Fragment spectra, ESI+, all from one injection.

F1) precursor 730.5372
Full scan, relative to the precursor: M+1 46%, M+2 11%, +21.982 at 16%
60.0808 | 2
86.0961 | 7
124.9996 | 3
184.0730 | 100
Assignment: Composition C40H77NO8P+; not identified further. Confidence 1.00. tR 18.4 min. Collision energy 30.
Assigned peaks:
  184.0730: C5H15NO4P+
  86.0961: C5H12N+

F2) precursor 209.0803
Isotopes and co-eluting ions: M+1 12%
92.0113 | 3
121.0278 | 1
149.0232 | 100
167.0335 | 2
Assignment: Likely formula C11H12O4 ([M+H]+, ion C11H13O4+). Confidence 1.00. tR 18.3 min. Collision energy 30.
Assigned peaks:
  149.0232: C8H5O3+ loss of C3H8O
Structure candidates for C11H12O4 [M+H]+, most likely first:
  2-propoxycarbonylbenzoic acid, CCCOC(=O)c1ccccc1C(=O)O: 0.27
  something else: 0.73

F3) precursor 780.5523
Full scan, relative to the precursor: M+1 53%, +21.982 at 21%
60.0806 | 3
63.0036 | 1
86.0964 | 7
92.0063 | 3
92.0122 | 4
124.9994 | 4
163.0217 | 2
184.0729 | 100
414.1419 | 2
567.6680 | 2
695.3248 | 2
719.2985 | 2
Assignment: Fragments are those of a phosphatidylcholine. Mass fits PC 36:5, C44H78NO8P, as [M+H]+. tR 18.4 min. Collision energy 30.
Assigned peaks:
  184.0729: C5H15NO4P+
  86.0964: C5H12N+

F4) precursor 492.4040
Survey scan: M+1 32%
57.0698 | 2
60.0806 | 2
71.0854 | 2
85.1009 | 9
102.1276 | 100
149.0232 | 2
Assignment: Ion formula probably C30H54NO4+. Confidence 0.81. tR 18.5 min. Collision energy 30.
Assigned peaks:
  85.1009: C6H13+

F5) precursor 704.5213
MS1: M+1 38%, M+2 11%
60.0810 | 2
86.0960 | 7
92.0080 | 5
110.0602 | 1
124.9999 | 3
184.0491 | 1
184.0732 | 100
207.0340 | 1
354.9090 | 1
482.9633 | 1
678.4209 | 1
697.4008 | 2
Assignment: Fragments are those of a phosphatidylcholine. Mass fits PC 30:1, C38H74NO8P, as [M+H]+. Only the total of carbons and double bonds is known. tR 18.3 min. Collision energy 30.
Assigned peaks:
  184.0732: C5H15NO4P+
  86.0960: C5H12N+

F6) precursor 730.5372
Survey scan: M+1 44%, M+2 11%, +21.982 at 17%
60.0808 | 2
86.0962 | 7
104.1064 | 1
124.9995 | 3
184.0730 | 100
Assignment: PC 32:2, C40H76NO8P, [M+H]+; phosphatidylcholine by its class-specific fragments. tR 18.5 min. Collision energy 30.
Assigned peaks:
  184.0730: C5H15NO4P+
  86.0962: C5H12N+

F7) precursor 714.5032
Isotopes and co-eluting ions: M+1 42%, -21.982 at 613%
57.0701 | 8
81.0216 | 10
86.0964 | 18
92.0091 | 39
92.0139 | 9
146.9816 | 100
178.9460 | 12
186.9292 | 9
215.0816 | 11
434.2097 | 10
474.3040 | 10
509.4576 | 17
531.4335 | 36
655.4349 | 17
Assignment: Likely formula C37H74NO8P ([M+Na]+, ion C37H74NNaO8P+). Confidence 0.93. tR 18.6 min. Collision energy 30.
Assigned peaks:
  509.4576: C35H59NO+•
  146.9816: C2H5NaO4P+
  86.0964: C5H12N+
  57.0701: C4H9+

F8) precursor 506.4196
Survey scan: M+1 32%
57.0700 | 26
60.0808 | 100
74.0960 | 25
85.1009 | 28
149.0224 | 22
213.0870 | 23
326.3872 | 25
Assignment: Ion formula probably C31H56NO4+. Confidence 0.74. tR 18.4 min. Collision energy 30.
Assigned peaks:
  149.0224: C8H5O3+
  85.1009: C6H13+
  57.0700: C4H9+

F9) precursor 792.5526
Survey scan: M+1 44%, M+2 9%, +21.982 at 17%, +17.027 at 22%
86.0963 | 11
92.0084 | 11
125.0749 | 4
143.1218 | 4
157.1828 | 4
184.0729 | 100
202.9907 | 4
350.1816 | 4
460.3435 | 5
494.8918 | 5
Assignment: Composition C45H79NO8P+; not identified further. Confidence 0.91. tR 18.5 min. Collision energy 30.
Assigned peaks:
  184.0729: C5H15NO4P+
  86.0963: C5H12N+

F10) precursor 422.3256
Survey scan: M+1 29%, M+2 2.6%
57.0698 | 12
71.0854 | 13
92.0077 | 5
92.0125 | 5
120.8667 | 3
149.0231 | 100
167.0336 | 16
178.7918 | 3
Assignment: Likely formula C25H40O4 ([M+NH4]+, ion C25H44NO4+). Confidence 0.94. tR 18.4 min. Collision energy 30.
Assigned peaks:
  167.0336: C8H7O4+
  149.0231: C8H5O3+
  71.0854: C5H11+
  57.0698: C4H9+

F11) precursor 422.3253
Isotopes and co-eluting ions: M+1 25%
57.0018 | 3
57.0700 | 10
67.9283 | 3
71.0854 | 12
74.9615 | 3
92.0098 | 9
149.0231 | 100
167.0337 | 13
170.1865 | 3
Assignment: Likely formula C25H40O4 ([M+NH4]+, ion C25H44NO4+). Likely class: Benzene and substituted derivatives. Confidence 0.93. tR 18.3 min. Collision energy 30.
Assigned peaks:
  167.0337: C8H7O4+
  149.0231: C8H5O3+
  71.0854: C5H11+
  57.0700: C4H9+

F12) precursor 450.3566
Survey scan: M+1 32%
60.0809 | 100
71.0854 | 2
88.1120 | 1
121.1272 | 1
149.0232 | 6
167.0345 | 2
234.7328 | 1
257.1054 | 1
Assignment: Composition C27H48NO4+; not identified further. Confidence 0.97. tR 18.3 min. Collision energy 30.
Assigned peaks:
  149.0232: C8H5O3+
  60.0809: C3H10N+

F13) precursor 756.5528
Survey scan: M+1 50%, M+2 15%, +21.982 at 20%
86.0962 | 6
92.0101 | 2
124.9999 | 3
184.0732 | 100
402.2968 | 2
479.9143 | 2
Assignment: Lipid: PC 34:3 (C42H78NO8P, [M+H]+). tR 18.4 min. Collision energy 30.
Assigned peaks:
  184.0732: C5H15NO4P+
  86.0962: C5H12N+

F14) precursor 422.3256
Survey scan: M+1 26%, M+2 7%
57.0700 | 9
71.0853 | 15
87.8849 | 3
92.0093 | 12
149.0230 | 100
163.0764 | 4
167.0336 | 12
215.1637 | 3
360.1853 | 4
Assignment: Likely formula C25H40O4 ([M+NH4]+, ion C25H44NO4+). Confidence 0.93. tR 18.5 min. Collision energy 30.
Assigned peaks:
  167.0336: C8H7O4+
  149.0230: C8H5O3+
  71.0853: C5H11+
  57.0700: C4H9+

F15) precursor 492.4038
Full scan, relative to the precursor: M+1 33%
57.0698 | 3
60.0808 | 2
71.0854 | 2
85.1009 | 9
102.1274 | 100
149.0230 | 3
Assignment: Ion formula probably C30H54NO4+. Confidence 0.81. tR 18.4 min. Collision energy 30.
Assigned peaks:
  85.1009: C6H13+

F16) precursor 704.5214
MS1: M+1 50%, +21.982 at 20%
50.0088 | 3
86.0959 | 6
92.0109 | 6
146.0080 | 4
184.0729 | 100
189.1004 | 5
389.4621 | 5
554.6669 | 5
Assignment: Level 3: PC 30:1 | C38H74NO8P | [M+H]+. tR 18.4 min. Collision energy 30.
Assigned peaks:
  184.0729: C5H15NO4P+
  146.0080: C4H4NO5+
  86.0959: C5H12N+

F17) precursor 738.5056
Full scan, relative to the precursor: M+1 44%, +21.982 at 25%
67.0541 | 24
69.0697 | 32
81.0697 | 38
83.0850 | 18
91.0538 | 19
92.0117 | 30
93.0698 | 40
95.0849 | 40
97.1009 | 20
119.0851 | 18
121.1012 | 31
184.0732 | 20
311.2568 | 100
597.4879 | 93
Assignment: Composition C41H73NO8P+; not identified further. Confidence 1.00. tR 18.5 min. Collision energy 30.
Assigned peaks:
  597.4879: C39H65O4+
  311.2568: C19H35O3+
  184.0732: C5H15NO4P+
  121.1012: C9H13+
  119.0851: C9H11+
  97.1009: C7H13+
  95.0849: C7H11+
  93.0698: C7H9+
  91.0538: C7H7+
  83.0850: C6H11+
  81.0697: C6H9+
  69.0697: C5H9+
  67.0541: C5H7+

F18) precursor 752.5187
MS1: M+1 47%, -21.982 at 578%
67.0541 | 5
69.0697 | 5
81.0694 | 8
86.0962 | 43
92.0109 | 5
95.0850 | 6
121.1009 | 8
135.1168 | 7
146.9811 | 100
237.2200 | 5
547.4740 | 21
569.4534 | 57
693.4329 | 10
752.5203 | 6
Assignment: Composition C40H76NNaO8P+; not identified further. Confidence 0.93. tR 18.4 min. Collision energy 30.
Assigned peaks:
  752.5203: C40H76NNaO8P+ precursor
  547.4740: C38H61NO+•
  237.2200: C16H29O+
  146.9811: C2H5NaO4P+
  135.1168: C10H15+
  121.1009: C9H13+
  95.0850: C7H11+
  92.0109: C3H3NNaO+
  86.0962: C5H12N+
  81.0694: C6H9+
  69.0697: C5H9+
  67.0541: C5H7+

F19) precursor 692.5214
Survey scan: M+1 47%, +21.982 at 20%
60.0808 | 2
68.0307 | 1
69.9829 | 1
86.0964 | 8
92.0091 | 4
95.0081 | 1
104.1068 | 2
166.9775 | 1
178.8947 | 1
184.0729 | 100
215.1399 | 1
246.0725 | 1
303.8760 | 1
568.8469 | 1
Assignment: [M+H]+ of PC 29:0, C37H74NO8P (rule-based lipid annotation). tR 18.5 min. Collision energy 30.
Assigned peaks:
  184.0729: C5H15NO4P+
  86.0964: C5H12N+

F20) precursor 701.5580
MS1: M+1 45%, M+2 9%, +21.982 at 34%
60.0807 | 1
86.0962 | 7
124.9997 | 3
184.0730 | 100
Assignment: [M+H]+ of SM 34:2;O2, C39H77N2O6P. Confidence 0.97. tR 18.4 min. Collision energy 30.
Assigned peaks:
  184.0730: C5H15NO4P+
  86.0962: C5H12N+

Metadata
Organism or sample type: Mus musculus
MS platform: Thermo Q Exactive Orbitrap
Dose: 100 uM
Material: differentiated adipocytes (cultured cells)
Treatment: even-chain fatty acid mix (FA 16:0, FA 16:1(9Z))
Genotype: wild type
Time: 96 h
Strain: 3T3-L1
Dataset: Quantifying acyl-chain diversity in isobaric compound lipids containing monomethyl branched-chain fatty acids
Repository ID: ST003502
